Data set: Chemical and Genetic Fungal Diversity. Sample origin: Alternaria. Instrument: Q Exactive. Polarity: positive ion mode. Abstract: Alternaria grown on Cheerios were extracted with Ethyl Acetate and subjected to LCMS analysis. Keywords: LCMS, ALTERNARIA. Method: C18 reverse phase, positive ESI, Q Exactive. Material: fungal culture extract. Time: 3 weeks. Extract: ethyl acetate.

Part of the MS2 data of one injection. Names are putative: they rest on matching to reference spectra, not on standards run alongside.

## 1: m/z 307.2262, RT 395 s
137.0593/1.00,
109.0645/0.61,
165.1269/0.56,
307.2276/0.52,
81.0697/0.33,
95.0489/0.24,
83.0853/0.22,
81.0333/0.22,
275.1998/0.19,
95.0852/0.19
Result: Assigned ions: 165.1269 C11H17O+, 137.0593 C8H9O2+, 109.0645 C7H9O+, 95.0489 C6H7O+, 83.0853 C6H11+, 81.0697 C6H9+. Ion formula C19H31O3+; adduct and structure open. Confidence 1.00.

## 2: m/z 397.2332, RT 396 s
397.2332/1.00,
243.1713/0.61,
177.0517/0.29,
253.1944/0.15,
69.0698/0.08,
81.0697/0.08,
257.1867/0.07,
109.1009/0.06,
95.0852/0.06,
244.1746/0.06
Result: Peaks explained: 257.1867 C16H26NaO+, 253.1944 C19H25+, 243.1713 C15H24NaO+, 177.0517 C8H10NaO3+, 81.0697 C6H9+, 69.0698 C5H9+. Ion C23H34NaO4+, likely [M+Na]+ of C23H34O4; structure open. Confidence 0.90.

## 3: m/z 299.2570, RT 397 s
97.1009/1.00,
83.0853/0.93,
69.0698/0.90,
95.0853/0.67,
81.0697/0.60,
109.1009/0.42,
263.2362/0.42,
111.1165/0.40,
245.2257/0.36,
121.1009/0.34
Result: Fragment formulas: 97.1009 C7H13+, 83.0853 C6H11+. Ion formula C18H35O3+; adduct and structure open. Confidence 1.00.

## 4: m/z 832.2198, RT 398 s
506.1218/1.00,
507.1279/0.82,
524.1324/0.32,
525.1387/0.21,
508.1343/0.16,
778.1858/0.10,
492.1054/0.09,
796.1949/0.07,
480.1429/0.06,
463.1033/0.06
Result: Unassigned.

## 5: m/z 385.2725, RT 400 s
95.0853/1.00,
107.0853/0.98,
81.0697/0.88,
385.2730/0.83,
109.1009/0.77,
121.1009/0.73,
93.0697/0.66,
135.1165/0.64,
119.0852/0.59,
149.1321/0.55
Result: Fragment formulas: 135.1165 C10H15+, 109.1009 C8H13+, 107.0853 C8H11+, 95.0853 C7H11+, 93.0697 C7H9+, 81.0697 C6H9+. terpestacin, C25H38O4, [M+H-H2O]+, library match (level 2). SMILES CC1=CCC2(C)C(=O)C(O)=C(C(C)CO)C2CC=C(C)C(O)CCC(C)=CCC1. Belongs to Organic oxygen compounds / Organooxygen compounds.

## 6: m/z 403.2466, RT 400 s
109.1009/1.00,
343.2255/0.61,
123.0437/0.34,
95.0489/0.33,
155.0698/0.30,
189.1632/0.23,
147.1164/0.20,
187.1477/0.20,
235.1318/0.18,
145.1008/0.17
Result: Fragments: 343.2255 C22H31O3+, 189.1632 C14H21+, 155.0698 C8H11O3+, 123.0437 C7H7O2+, 109.1009 C8H13+, 95.0489 C6H7O+. Ion C24H35O5+, likely [M+H]+ of C24H34O5; structure open. Class: Prenol lipids. Confidence 0.80.

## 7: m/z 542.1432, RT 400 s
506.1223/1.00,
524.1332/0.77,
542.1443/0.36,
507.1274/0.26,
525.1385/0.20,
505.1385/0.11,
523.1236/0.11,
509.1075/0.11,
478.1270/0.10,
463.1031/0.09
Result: Fragments: 524.1332 C30H22NO8+, 506.1223 C30H20NO7+, 478.1270 C29H20NO6+. Ion C30H24NO9+, likely [M+H]+ of C30H23NO9; structure open. Confidence 0.92.
Structure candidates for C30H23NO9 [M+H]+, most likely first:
  CC=CC=Cc1cc2cc3c(c(O)c2c(=O)[nH]1)C1(CC3)C(=O)c2c(O)c3c(c(O)c2C1O)C(=O)C=C(OC)C3=O, p=22%
  COC1=C(C(=O)O)C(C)C2(O)C3Nc4c(cc(O)c5c4C(=O)c4c(O)ccc(O)c4C5=O)C2C1c1ccccc13, p=6%
  other, p=72%

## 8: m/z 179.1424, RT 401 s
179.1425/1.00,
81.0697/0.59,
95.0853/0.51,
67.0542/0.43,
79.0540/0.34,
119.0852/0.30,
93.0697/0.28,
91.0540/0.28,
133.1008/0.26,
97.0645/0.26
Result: Fragment formulas: 119.0852 C9H11+, 95.0853 C7H11+, 93.0697 C7H9+, 81.0697 C6H9+, 79.0540 C6H7+, 67.0542 C5H7+. Ion formula C12H19O+; adduct and structure open. Confidence 0.99.

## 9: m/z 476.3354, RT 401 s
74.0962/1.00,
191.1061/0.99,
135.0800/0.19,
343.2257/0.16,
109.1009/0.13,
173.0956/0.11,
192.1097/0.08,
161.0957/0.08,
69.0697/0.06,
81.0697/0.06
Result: Assigned ions: 191.1061 C12H15O2+, 135.0800 C9H11O+, 74.0962 C4H12N+. Ion formula probably C28H46NO5+. Confidence 0.79.

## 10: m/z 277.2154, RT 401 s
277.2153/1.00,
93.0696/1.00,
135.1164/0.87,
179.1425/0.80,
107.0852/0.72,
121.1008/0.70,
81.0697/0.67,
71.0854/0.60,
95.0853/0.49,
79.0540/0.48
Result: Fragments: 179.1425 C12H19O+, 135.1164 C10H15+, 93.0696 C7H9+. Ion formula C18H29O2+; adduct and structure open. Confidence 1.00.

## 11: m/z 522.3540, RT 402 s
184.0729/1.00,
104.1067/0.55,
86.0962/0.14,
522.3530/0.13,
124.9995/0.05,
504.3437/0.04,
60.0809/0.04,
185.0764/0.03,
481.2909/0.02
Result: Assigned ions: 184.0729 C5H15NO4P+, 104.1067 C5H14NO+. lysophosphatidylcholine; LPC 18:1; C26H52NO7P; [M+H]+.

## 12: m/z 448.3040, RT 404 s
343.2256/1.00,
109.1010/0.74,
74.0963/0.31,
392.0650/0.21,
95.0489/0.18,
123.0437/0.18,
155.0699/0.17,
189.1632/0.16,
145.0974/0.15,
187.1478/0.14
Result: Peaks explained: 343.2256 C22H31O3+, 189.1632 C14H21+, 155.0699 C8H11O3+, 123.0437 C7H7O2+, 109.1010 C8H13+, 95.0489 C6H7O+. Ion formula C26H42NO5+; adduct and structure open. Class: Prenol lipids. Confidence 0.99.

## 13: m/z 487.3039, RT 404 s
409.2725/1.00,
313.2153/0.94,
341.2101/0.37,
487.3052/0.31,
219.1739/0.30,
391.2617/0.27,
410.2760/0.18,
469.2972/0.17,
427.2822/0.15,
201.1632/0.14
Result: Peaks explained: 409.2725 C27H37O3+, 341.2101 C22H29O3+, 313.2153 C21H29O2+, 219.1739 C15H23O+. Ion formula C29H43O6+; adduct and structure open. Confidence 1.00.

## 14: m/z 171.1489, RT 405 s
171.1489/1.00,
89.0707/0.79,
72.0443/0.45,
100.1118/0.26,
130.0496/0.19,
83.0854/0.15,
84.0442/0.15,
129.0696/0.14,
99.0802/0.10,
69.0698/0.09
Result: Peaks explained: 100.1118 C6H14N+, 89.0707 C3H9N2O+, 83.0854 C6H11+, 72.0443 C3H6NO+. Ion C9H19N2O+, likely [M+H]+ of C9H18N2O; structure open. Confidence 0.91.
Structure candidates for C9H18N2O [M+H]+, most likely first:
  3-Cyclohexyl-1,1-dimethylurea, CN(C)C(=O)NC1CCCCC1, p=14%
  other, p=86%

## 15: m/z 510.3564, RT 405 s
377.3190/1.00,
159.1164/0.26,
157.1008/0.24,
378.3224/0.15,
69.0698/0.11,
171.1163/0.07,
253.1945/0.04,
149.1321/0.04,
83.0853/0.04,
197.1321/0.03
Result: Ion formula probably C32H48NO4+. Confidence 0.88.

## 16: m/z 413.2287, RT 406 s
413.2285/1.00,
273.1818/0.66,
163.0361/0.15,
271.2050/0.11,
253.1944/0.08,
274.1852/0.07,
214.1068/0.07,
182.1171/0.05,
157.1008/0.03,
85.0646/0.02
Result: Assigned ions: 273.1818 C16H26NaO2+, 271.2050 C19H27O+, 253.1944 C19H25+, 163.0361 C7H8NaO3+. Ion C23H34NaO5+, likely [M+Na]+ of C23H34O5; structure open. Confidence 0.93.
Structure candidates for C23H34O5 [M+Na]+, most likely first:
  Tricycloalternarene D, CC(=O)COC(C)CCCC(C)C1=CCC2(C)OC3=C(CC12)C(=O)C(O)CC3, p=42%
  CC(=O)OCC(C)CCCC(C)C1=CCC2(C)OC3=C(CC12)C(=O)C(O)CC3, p=10%
  other, p=48%

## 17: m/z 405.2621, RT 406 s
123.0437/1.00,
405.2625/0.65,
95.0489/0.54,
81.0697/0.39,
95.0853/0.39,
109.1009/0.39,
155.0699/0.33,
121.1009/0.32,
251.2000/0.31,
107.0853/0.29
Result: Fragment formulas: 155.0699 C8H11O3+, 123.0437 C7H7O2+, 109.1009 C8H13+, 95.0853 C7H11+, 95.0489 C6H7O+, 81.0697 C6H9+. Ion C24H37O5+, likely [M+H]+ of C24H36O5; structure open. Class: Prenol lipids. Confidence 0.80.

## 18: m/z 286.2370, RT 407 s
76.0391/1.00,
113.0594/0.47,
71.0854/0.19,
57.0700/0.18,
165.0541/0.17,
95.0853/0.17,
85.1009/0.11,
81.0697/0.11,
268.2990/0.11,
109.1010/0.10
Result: Fragments: 76.0391 C2H6NO2+, 71.0854 C5H11+, 57.0700 C4H9+. [M+H]+ of C16H31NO3. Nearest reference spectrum Gly-C14:0, CCCCCCCCCCCCCC(=O)NCC(=O)O; the fit is partial, so an isomer is as likely. Chain isomers are possible. Belongs to Organic acids and derivatives > Carboxylic acids and derivatives.

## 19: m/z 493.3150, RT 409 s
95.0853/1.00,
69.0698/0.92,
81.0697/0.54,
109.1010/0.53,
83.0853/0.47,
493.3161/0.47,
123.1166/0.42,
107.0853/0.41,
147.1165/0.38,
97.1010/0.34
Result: Assigned ions: 123.1166 C9H15+, 109.1010 C8H13+, 95.0853 C7H11+, 83.0853 C6H11+, 81.0697 C6H9+, 69.0698 C5H9+. Ion formula C28H45O7+; adduct and structure open. Confidence 0.97.

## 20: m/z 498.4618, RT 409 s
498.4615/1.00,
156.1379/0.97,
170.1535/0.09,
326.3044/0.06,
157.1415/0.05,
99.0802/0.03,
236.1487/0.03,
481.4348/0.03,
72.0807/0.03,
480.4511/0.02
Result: Assigned ions: 326.3044 C20H40NO2+, 170.1535 C10H20NO+, 156.1379 C9H18NO+. Ion C29H60N3O3+, likely [M+H]+ of C29H59N3O3; structure open. Confidence 0.73.
